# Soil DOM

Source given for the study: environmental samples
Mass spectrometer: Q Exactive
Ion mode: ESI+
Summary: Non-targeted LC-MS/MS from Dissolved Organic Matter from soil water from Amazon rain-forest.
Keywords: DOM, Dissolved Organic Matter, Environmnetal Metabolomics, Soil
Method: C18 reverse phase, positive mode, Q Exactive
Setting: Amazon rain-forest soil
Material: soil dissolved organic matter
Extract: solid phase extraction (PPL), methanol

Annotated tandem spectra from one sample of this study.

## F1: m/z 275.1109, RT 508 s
79.054 4
81.070 15 [C6H9+ (C6H10O7 lost)]
87.044 6 [C4H7O2+ (C8H12O5 lost)]
89.023 46 [C3H5O3+ (C9H14O4 lost)]
129.054 100 [C6H9O3+ (C6H10O4 lost)]
Assignment: Ion formula probably C12H19O7+. Another ion of the same compound would help confirm this. (p = 0.63)

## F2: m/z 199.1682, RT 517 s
79.054 8 [C6H7+ (C6H16O2 lost)]
81.070 73 [C6H9+ (C6H14O2 lost)]
83.085 14 [C6H11+ (C6H12O2 lost)]
85.065 10 [C5H9O+ (C7H14O lost)]
93.069 20 [C7H9+ (C5H14O2 lost)]
95.085 26 [C7H11+ (C5H12O2 lost)]
99.080 12 [C6H11O+ (C6H12O lost)]
100.075 9
107.085 35 [C8H11+ (C4H12O2 lost)]
109.101 8 [C8H13+ (C4H10O2 lost)]
121.101 23 [C9H13+ (C3H10O2 lost)]
123.116 27 [C9H15+ (C3H8O2 lost)]
125.002 10
135.116 7 [C10H15+ (C2H8O2 lost)]
158.002 5
158.153 14
163.147 33 [C12H19+ (2 H2O lost)]
199.168 100 [C12H23O2+ (precursor)]
Assignment: Ion formula C12H23O2+; adduct and structure open. (p = 1.00)

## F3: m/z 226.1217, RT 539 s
84.959 3
91.054 100 [C7H7+ (C8H9NO lost)]
148.075 9 [C9H10NO+ (C6H6 lost)]
162.007 4
181.100 10 [C14H13+ (CH3NO lost)]
226.122 18 [C15H16NO+ (precursor)]
Assignment: Ion formula C15H16NO+; adduct and structure open. (p = 1.00)

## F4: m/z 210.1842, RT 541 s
79.054 2 [C6H7+ (C7H17NO lost)]
81.070 11 [C6H9+ (C7H15NO lost)]
83.085 6 [C6H11+ (C7H13NO lost)]
84.081 2 [C5H10N+ (C8H14O lost)]
86.955 2
93.069 3 [C7H9+ (C6H15NO lost)]
95.085 14 [C7H11+ (C6H13NO lost)]
97.101 2 [C7H13+ (C6H11NO lost)]
107.085 3 [C8H11+ (C5H13NO lost)]
109.101 6 [C8H13+ (C5H11NO lost)]
119.085 2
121.101 3 [C9H13+ (C4H11NO lost)]
133.100 2 [C10H13+ (C3H11NO lost)]
163.147 4 [C12H19+ (CH5NO lost)]
175.147 2 [C13H19+ (H2O + NH3 lost)]
182.190 2 [C12H24N+ (CO lost)]
192.174 3 [C13H22N+ (H2O lost)]
210.184 100 [C13H24NO+ (precursor)]
Assignment: Ion formula C13H24NO+; adduct and structure open. (p = 1.00)

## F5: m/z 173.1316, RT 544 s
91.054 3 [C7H7+ (C6H10 lost)]
105.069 4 [C8H9+ (C5H8 lost)]
117.069 8 [C9H9+ (C4H8 lost)]
122.019 8
131.085 50 [C10H11+ (C3H6 lost)]
145.100 10 [C11H13+ (C2H4 lost)]
150.014 12
154.137 2
173.132 100 [C13H17+ (precursor)]
Assignment: Ion formula C13H17+; adduct and structure open. (p = 0.95).
Chance of each structure for C13H18O [M+H-H2O]+: 1,4,4-trimethyl-2,3-dihydronaphthalen-1-ol, CC1(C)CCC(C)(O)c2ccccc21 4% | 2-(5,6,7,8-tetrahydronaphthalen-2-yl)propan-2-ol, CC(C)(O)c1ccc2c(c1)CCCC2 4% | 2-(5,6,7,8-tetrahydronaphthalen-1-yl)propan-2-ol, CC(C)(O)c1cccc2c1CCCC2 3% | other 89%

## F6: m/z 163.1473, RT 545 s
79.054 15 [C6H7+ (C6H12 lost)]
81.070 26 [C6H9+ (C6H10 lost)]
83.085 3 [C6H11+ (C6H8 lost)]
93.070 29 [C7H9+ (C5H10 lost)]
95.085 19 [C7H11+ (C5H8 lost)]
101.886 3
107.085 41 [C8H11+ (C4H8 lost)]
121.101 44 [C9H13+ (C3H6 lost)]
122.950 3
135.116 6 [C10H15+ (C2H4 lost)]
139.980 4
140.029 14
163.147 100 [C12H19+ (precursor)]
Assignment: Ion formula C12H19+; adduct and structure open. Possibly formed in the source. (p = 1.00)

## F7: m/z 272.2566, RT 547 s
86.060 5 [C4H8NO+ (C12H26O lost)]
100.075 15 [C5H10NO+ (C11H24O lost)]
195.137 21
199.096 7
254.247 100 [C16H32NO+ (H2O lost)]
255.158 12
272.258 41 [C16H34NO2+ (precursor)]
Assignment: Ion C16H34NO2+, likely [M+H]+ of C16H33NO2; structure open. (p = 0.78).
Chance of each structure for C16H33NO2 [M+H]+: CCCCCCCCCCCCN1CCOC(O)C1 (in silico) 11% | other 89%

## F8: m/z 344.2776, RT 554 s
81.070 11 [C6H9+]
85.064 6 [C5H9O+]
95.085 13 [C7H11+]
97.101 7 [C7H13+]
99.080 7 [C6H11O+]
109.101 7 [C8H13+]
121.101 7 [C9H13+]
135.116 6 [C10H15+]
175.147 11 [C13H19+ (C6H19NO4 lost)]
177.163 25 [C13H21+ (C6H17NO4 lost)]
193.158 7
195.174 25 [C13H23O+ (C6H15NO3 lost)]
210.184 26 [C13H24NO+ (C6H14O3 lost)]
212.200 19 [C13H26NO+ (C6H12O3 lost)]
213.184 10 [C13H25O2+ (C6H13NO2 lost)]
228.194 11 [C13H26NO2+ (C6H12O2 lost)]
230.210 100 [C13H28NO2+ (C6H10O2 lost)]
344.279 6 [C19H38NO4+ (precursor)]
Assignment: Ion formula C19H38NO4+; adduct and structure open. (p = 0.96)

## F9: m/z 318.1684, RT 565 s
113.059 2
149.095 2
170.059 5 [C11H8NO+ (C7H16O3 lost)]
177.090 3
198.054 54
202.085 100 [C12H12NO2+ (C6H12O2 lost)]
209.117 3
226.122 3
230.080 82 [C13H12NO3+ (C5H12O lost)]
248.091 8 [C13H14NO4+ (C5H10 lost)]
269.137 2
318.168 21 [C18H24NO4+ (precursor)]
Assignment: Ion formula C18H24NO4+; adduct and structure open. (p = 0.97)

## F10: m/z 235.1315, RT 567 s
119.085 2
123.043 2
151.074 4 [C9H11O2+ (C5H8O lost)]
152.947 2
161.059 15 [C10H9O2+ (C4H10O lost)]
161.161 2
162.066 3
170.957 4
175.075 4 [C11H11O2+ (C3H8O lost)]
175.110 3 [C12H15O+ (C2H4O2 lost)]
179.069 69 [C10H11O3+ (C4H8 lost)]
189.127 6 [C13H17O+ (CH2O2 lost)]
211.756 2
217.122 12 [C14H17O2+ (H2O lost)]
235.132 100 [C14H19O3+ (precursor)]
Assignment: Ion formula C14H19O3+; adduct and structure open. (p = 1.00)

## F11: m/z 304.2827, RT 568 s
80.049 1
85.101 1
86.060 1
88.075 10 [C4H10NO+]
113.059 1
118.085 4 [C5H12NO2+ (C12H26O lost)]
122.081 7 [C4H12NO3+ (C13H26 lost)]
153.127 7 [C10H17O+ (C7H21NO2 lost)]
169.100 1
177.126 4
187.111 1
205.122 6
223.132 7
241.142 22
255.158 8
256.262 35 [C16H34NO+ (CH4O2 lost)]
286.271 3
304.282 100 [C17H38NO3+ (precursor)]
Assignment: Ion formula C17H38NO3+; adduct and structure open. (p = 0.95).
Chance of each structure for C17H37NO3 [M+H]+: N,N-bis(2-hydroxyethyl)tridecan-1-amine oxide, CCCCCCCCCCCCC[N+]([O-])(CCO)CCO 39% | other 61%

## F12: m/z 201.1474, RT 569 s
79.054 6 [C6H7+ (C5H14O3 lost)]
81.070 10 [C6H9+ (C5H12O3 lost)]
85.064 8 [C5H9O+ (C6H12O2 lost)]
91.054 41 [C7H7+ (C4H14O3 lost)]
93.070 35 [C7H9+ (C4H12O3 lost)]
95.049 2
95.085 100 [C7H11+ (C4H10O3 lost)]
109.064 4
109.101 85 [C8H13+ (C3H8O3 lost)]
119.085 69 [C9H11+ (C2H10O3 lost)]
137.095 88 [C9H13O+ (C2H8O2 lost)]
156.138 6
169.121 2
Assignment: Ion formula C11H21O3+; adduct and structure open. (p = 1.00)

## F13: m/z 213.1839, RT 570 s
79.054 5 [C6H7+ (C7H18O2 lost)]
81.070 39 [C6H9+ (C7H16O2 lost)]
83.085 12 [C6H11+ (C7H14O2 lost)]
85.064 3 [C5H9O+ (C8H16O lost)]
88.075 2
93.069 13 [C7H9+ (C6H16O2 lost)]
95.085 62 [C7H11+ (C6H14O2 lost)]
97.101 5 [C7H13+ (C6H12O2 lost)]
99.080 5 [C6H11O+ (C7H14O lost)]
107.085 16 [C8H11+ (C5H14O2 lost)]
109.101 13 [C8H13+ (C5H12O2 lost)]
113.096 4 [C7H13O+ (C6H12O lost)]
121.101 23
135.116 20 [C10H15+ (C3H10O2 lost)]
137.132 6 [C10H17+ (C3H8O2 lost)]
149.132 2
177.163 17 [C13H21+ (2 H2O lost)]
213.184 100 [C13H25O2+ (precursor)]
Assignment: Ion formula C13H25O2+; adduct and structure open. (p = 1.00)

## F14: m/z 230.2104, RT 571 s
81.070 11 [C6H9+ (C7H19NO2 lost)]
83.085 2
95.085 16 [C7H11+ (C6H17NO2 lost)]
107.085 2
109.101 2
121.101 6 [C9H13+ (C4H15NO2 lost)]
135.116 6 [C10H15+ (C3H13NO2 lost)]
177.163 7 [C13H21+ (2 H2O + NH3 lost)]
212.236 2
213.184 100 [C13H25O2+ (NH3 lost)]
Assignment: Ion C13H28NO2+, likely [M+NH4]+ of C13H24O2; structure open. (p = 0.96).
Chance of each structure for C13H24O2 [M+NH4]+: 11-methyldodecane-2,10-dione, CC(=O)CCCCCCCC(=O)C(C)C 8% | tridecane-2,12-dione, CC(=O)CCCCCCCCCC(C)=O 5% | other 87%

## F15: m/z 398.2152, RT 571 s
215.142 10 [C15H19O+ (C5H13NO6 lost)]
233.152 3
243.137 5
249.146 2
257.153 10 [C17H21O2+ (C3H11NO5 lost)]
275.163 10 [C17H23O3+ (C3H9NO4 lost)]
285.148 5 [C18H21O3+ (C2H11NO4 lost)]
289.177 2
303.157 14 [C18H23O4+ (C2H9NO3 lost)]
317.174 9 [C19H25O4+ (CH7NO3 lost)]
335.184 100 [C19H27O5+ (CH5NO2 lost)]
353.195 25 [C19H29O6+ (CH3NO lost)]
380.315 5
381.189 7 [C20H29O7+ (NH3 lost)]
398.214 11 [C20H32NO7+ (precursor)]
Assignment: Ion C20H32NO7+, likely [M+NH4]+ of C20H28O7; structure open. (p = 0.97)

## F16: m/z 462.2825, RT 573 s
95.085 13 [C7H11+]
107.086 4 [C8H11+]
109.101 4 [C8H13+]
135.116 4 [C10H15+]
138.018 6 [C6H4NO3+]
163.148 5 [C12H19+]
170.081 4 [C8H12NO3+]
174.075 6 [C7H12NO4+]
191.179 26 [C14H23+]
198.074 9 [C9H12NO4+]
214.070 27 [C9H12NO5+]
216.086 5 [C9H14NO5+]
219.210 4 [C16H27+]
260.075 10
326.158 5 [C16H24NO6+ (C10H16 lost)]
350.196 4 [C19H28NO5+ (C7H12O lost)]
444.273 12 [C26H38NO5+ (H2O lost)]
462.284 100 [C26H40NO6+ (precursor)]
Assignment: Ion formula probably C26H40NO6+. (p = 0.81)

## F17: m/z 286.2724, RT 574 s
86.060 6 [C4H8NO+]
95.085 3
100.075 15 [C5H10NO+ (C12H26O lost)]
175.147 4
193.158 3
228.195 6 [C13H26NO2+ (C4H10 lost)]
251.201 4
268.262 100 [C17H34NO+ (H2O lost)]
286.274 27 [C17H36NO2+ (precursor)]
Assignment: Ion C17H36NO2+, likely [M+H]+ of C17H35NO2; structure open. (p = 0.87)

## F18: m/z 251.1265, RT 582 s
79.054 16 [C6H7+ (C8H12O4 lost)]
81.070 100 [C6H9+ (C8H10O4 lost)]
83.085 15 [C6H11+ (C8H8O4 lost)]
91.054 12 [C7H7+ (C7H12O4 lost)]
93.069 22 [C7H9+ (C7H10O4 lost)]
95.085 91 [C7H11+ (C7H8O4 lost)]
97.064 27 [C6H9O+ (C8H10O3 lost)]
107.085 20 [C8H11+ (C6H8O4 lost)]
109.101 52 [C8H13+ (C6H6O4 lost)]
121.101 24 [C9H13+ (C5H6O4 lost)]
123.116 18 [C9H15+ (C5H4O4 lost)]
133.100 16 [C10H13+ (C4H6O4 lost)]
135.116 21 [C10H15+ (C4H4O4 lost)]
159.116 13 [C12H15+ (C2H4O4 lost)]
177.127 48 [C12H17O+ (C2H2O3 lost)]
195.064 32 [C10H11O4+ (C4H8 lost)]
205.121 15 [C13H17O2+ (CH2O2 lost)]
251.126 84 [C14H19O4+ (precursor)]
Assignment: Ion formula C14H19O4+; adduct and structure open. (p = 1.00)

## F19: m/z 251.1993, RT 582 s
79.054 16 [C6H7+ (C10H20O2 lost)]
81.070 88 [C6H9+ (C10H18O2 lost)]
83.085 12 [C6H11+ (C10H16O2 lost)]
93.070 16 [C7H9+ (C9H18O2 lost)]
95.085 100 [C7H11+ (C9H16O2 lost)]
97.064 10 [C6H9O+ (C10H18O lost)]
107.085 17 [C8H11+ (C8H16O2 lost)]
109.101 56 [C8H13+ (C8H14O2 lost)]
121.101 25 [C9H13+ (C7H14O2 lost)]
123.116 26 [C9H15+ (C7H12O2 lost)]
133.101 13 [C10H13+ (C6H14O2 lost)]
135.116 18 [C10H15+ (C6H12O2 lost)]
149.132 8 [C11H17+ (C5H10O2 lost)]
177.127 9 [C12H17O+ (C4H10O lost)]
195.101 10
209.116 15
233.189 9 [C16H25O+ (H2O lost)]
251.199 32 [C16H27O2+ (precursor)]
Assignment: Ion formula C16H27O2+; adduct and structure open. (p = 1.00)

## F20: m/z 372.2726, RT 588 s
85.065 37 [C5H9O+]
95.085 8 [C7H11+]
97.101 3
103.038 47 [C4H7O3+]
109.101 3
127.075 33 [C7H11O2+]
145.085 100 [C7H13O3+]
160.208 2
175.147 10 [C13H19+ (C7H19NO5 lost)]
193.158 9 [C13H21O+ (C7H17NO4 lost)]
210.184 11 [C13H24NO+ (C7H14O4 lost)]
211.169 4 [C13H23O2+ (C7H15NO3 lost)]
212.200 8 [C13H26NO+ (C7H12O4 lost)]
228.195 15 [C13H26NO2+ (C7H12O3 lost)]
230.210 9 [C13H28NO2+ (C7H10O3 lost)]
283.262 3
318.761 3
372.277 16
Assignment: Ion formula C20H38NO5+; adduct and structure open. (p = 0.93)

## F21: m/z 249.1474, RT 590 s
84.959 7
85.064 80 [C5H9O+ (C10H12O2 lost)]
121.028 5 [C7H5O2+ (C8H16O lost)]
133.100 5
135.080 7 [C9H11O+ (C6H10O2 lost)]
143.997 5
147.080 5 [C10H11O+ (C5H10O2 lost)]
149.059 100 [C9H9O2+ (C6H12O lost)]
161.096 6
175.111 29 [C12H15O+ (C3H6O2 lost)]
189.127 8 [C13H17O+ (C2H4O2 lost)]
217.121 25 [C14H17O2+ (CH4O lost)]
249.148 19 [C15H21O3+ (precursor)]
Assignment: Ion formula C15H21O3+; adduct and structure open. (p = 1.00)

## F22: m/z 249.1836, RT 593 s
84.959 3
107.085 10 [C8H11+ (C8H14O2 lost)]
121.101 4 [C9H13+ (C7H12O2 lost)]
133.100 5 [C10H13+ (C6H12O2 lost)]
143.996 4
147.116 13 [C11H15+ (C5H10O2 lost)]
161.132 3 [C12H17+ (C4H8O2 lost)]
163.147 15 [C12H19+ (C4H6O2 lost)]
171.116 5 [C13H15+ (C3H10O2 lost)]
173.132 6 [C13H17+ (C3H8O2 lost)]
175.111 4 [C12H15O+ (C4H10O lost)]
189.163 10 [C14H21+ (C2H4O2 lost)]
203.179 11 [C15H23+ (CH2O2 lost)]
207.173 4 [C14H23O+ (C2H2O lost)]
213.163 30 [C16H21+ (2 H2O lost)]
221.190 4 [C15H25O+ (CO lost)]
231.174 16 [C16H23O+ (H2O lost)]
249.184 100 [C16H25O2+ (precursor)]
Assignment: Ion formula C16H25O2+; adduct and structure open. (p = 1.00)

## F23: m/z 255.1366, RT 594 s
91.054 7 [C7H7+ (C10H12O2 lost)]
95.049 2 [C6H7O+ (C11H12O lost)]
95.085 3 [C7H11+ (C10H8O2 lost)]
105.033 39 [C7H5O+ (C10H14O lost)]
115.054 5 [C9H7+ (C8H12O2 lost)]
130.158 13
159.080 6 [C11H11O+ (C6H8O lost)]
179.143 3
194.108 5 [C15H14+•]
195.137 7
199.075 3 [C13H11O2+ (C4H8 lost)]
199.122 5
209.132 16 [C16H17+ (CH2O2 lost)]
214.251 2
222.103 11 [C16H14O+•]
227.143 6 [C16H19O+ (CO lost)]
237.127 13 [C17H17O+ (H2O lost)]
255.137 100 [C17H19O2+ (precursor)]
Assignment: Ion formula C17H19O2+; adduct and structure open. (p = 1.00)

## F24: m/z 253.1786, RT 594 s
95.049 2
97.028 7 [C5H5O2+ (C10H20O lost)]
99.044 2
123.043 7 [C7H7O2+ (C8H18O lost)]
141.054 39 [C7H9O3+ (C8H16 lost)]
151.111 3
179.106 15 [C11H15O2+ (C4H10O lost)]
197.116 100 [C11H17O3+ (C4H8 lost)]
253.179 16 [C15H25O3+ (precursor)]
Assignment: Ion C15H25O3+, likely [M+H]+ of C15H24O3; structure open. (p = 0.94).
Chance of each structure for C15H24O3 [M+H]+: 5,7-ditert-butyl-8-oxabicyclo[3.2.1]octane-3,6-dione, CC(C)(C)C1C(=O)C2(C(C)(C)C)CC(=O)CC1O2 9% | CC(C)(C)CC(=O)C=CC=CC(=O)OC(C)(C)C (in silico) 4% | other 87%

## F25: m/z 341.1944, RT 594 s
85.028 5 [C4H5O2+]
95.016 5
95.085 2
113.023 12 [C5H5O3+]
115.038 2
141.090 2
145.049 6 [C6H9O4+ (C12H20O2 lost)]
179.105 5 [C11H15O2+ (C7H14O4 lost)]
197.153 18 [C12H21O2+ (C6H8O4 lost)]
207.101 100 [C12H15O3+ (C6H14O3 lost)]
235.095 45
253.106 6 [C13H17O5+ (C5H12O lost)]
267.121 30 [C14H19O5+ (C4H10O lost)]
323.239 5
Assignment: Ion C18H29O6+, likely [M+H]+ of C18H28O6; structure open. (p = 0.90)

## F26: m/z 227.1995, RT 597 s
79.054 4 [C6H7+ (C8H20O2 lost)]
81.070 17 [C6H9+ (C8H18O2 lost)]
83.085 11 [C6H11+ (C8H16O2 lost)]
85.064 2 [C5H9O+ (C9H18O lost)]
93.069 9 [C7H9+ (C7H18O2 lost)]
95.085 39 [C7H11+ (C7H16O2 lost)]
97.101 6 [C7H13+ (C7H14O2 lost)]
107.085 9 [C8H11+ (C6H16O2 lost)]
109.101 37 [C8H13+ (C6H14O2 lost)]
113.096 3 [C7H13O+ (C7H14O lost)]
121.101 10 [C9H13+ (C5H14O2 lost)]
123.116 4 [C9H15+ (C5H12O2 lost)]
127.111 2 [C8H15O+ (C6H12O lost)]
135.116 17
149.132 9 [C11H17+ (C3H10O2 lost)]
151.148 2 [C11H19+ (C3H8O2 lost)]
191.178 8 [C14H23+ (2 H2O lost)]
227.200 100 [C14H27O2+ (precursor)]
Assignment: Ion formula C14H27O2+; adduct and structure open. (p = 1.00)

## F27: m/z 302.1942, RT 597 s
81.070 35 [C6H9+]
85.064 52 [C5H9O+]
95.048 20 [C6H7O+]
95.085 36 [C7H11+]
113.059 91 [C6H9O2+ (C9H19NO3 lost)]
131.070 63 [C6H11O3+ (C9H17NO2 lost)]
137.132 18 [C10H17+ (C5H11NO5 lost)]
141.090 16 [C8H13O2+ (C7H15NO3 lost)]
167.106 46 [C10H15O2+ (C5H13NO3 lost)]
169.086 43 [C9H13O3+ (C6H15NO2 lost)]
179.143 18 [C12H19O+ (C3H9NO4 lost)]
197.152 21 [C12H21O2+ (C3H7NO3 lost)]
211.132 56 [C12H19O3+ (C3H9NO2 lost)]
225.147 62 [C13H21O3+ (C2H7NO2 lost)]
253.142 100 [C14H21O4+ (CH7NO lost)]
267.158 59 [C15H23O4+ (H2O + NH3 lost)]
285.204 10
302.192 24 [C15H28NO5+ (precursor)]
Assignment: Ion formula C15H28NO5+; adduct and structure open. (p = 1.00)

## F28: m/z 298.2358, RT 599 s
81.070 38 [C6H9+]
83.085 16 [C6H11+]
93.070 24 [C7H9+]
95.085 32 [C7H11+]
97.101 15 [C7H13+]
107.085 22 [C8H11+ (C9H21NO3 lost)]
109.101 25 [C8H13+ (C9H19NO3 lost)]
119.085 17 [C9H11+ (C8H21NO3 lost)]
121.101 40 [C9H13+ (C8H19NO3 lost)]
123.116 21 [C9H15+ (C8H17NO3 lost)]
133.101 24 [C10H13+ (C7H19NO3 lost)]
135.116 18 [C10H15+ (C7H17NO3 lost)]
147.116 26 [C11H15+ (C6H17NO3 lost)]
203.179 70 [C15H23+ (C2H9NO3 lost)]
221.189 52 [C15H25O+ (C2H7NO2 lost)]
238.215 45 [C15H28NO+ (C2H4O2 lost)]
249.184 100 [C16H25O2+ (CH7NO lost)]
266.210 70 [C16H28NO2+ (CH4O lost)]
Assignment: Ion formula C17H32NO3+; adduct and structure open. (p = 0.97)

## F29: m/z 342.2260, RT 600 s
95.085 9 [C7H11+]
97.064 7 [C6H9O+]
149.096 35 [C10H13O+ (C8H19NO4 lost)]
165.091 8 [C10H13O2+ (C8H19NO3 lost)]
191.106 26
201.163 14 [C15H21+ (C3H11NO5 lost)]
215.142 8 [C15H19O+ (C3H13NO4 lost)]
223.131 8 [C13H19O3+ (C5H13NO2 lost)]
229.158 46 [C16H21O+ (C2H11NO4 lost)]
247.169 37 [C16H23O2+ (C2H9NO3 lost)]
257.153 12 [C17H21O2+ (CH11NO3 lost)]
275.163 79 [C17H23O3+ (CH9NO2 lost)]
279.195 100 [C17H27O3+ (CH5NO2 lost)]
293.174 51 [C17H25O4+ (CH7NO lost)]
307.226 8
311.183 30 [C17H27O5+ (CH5N lost)]
324.240 8
325.200 61 [C18H29O5+ (NH3 lost)]
Assignment: Ion C18H32NO5+, likely [M+NH4]+ of C18H28O5; structure open. (p = 0.98)
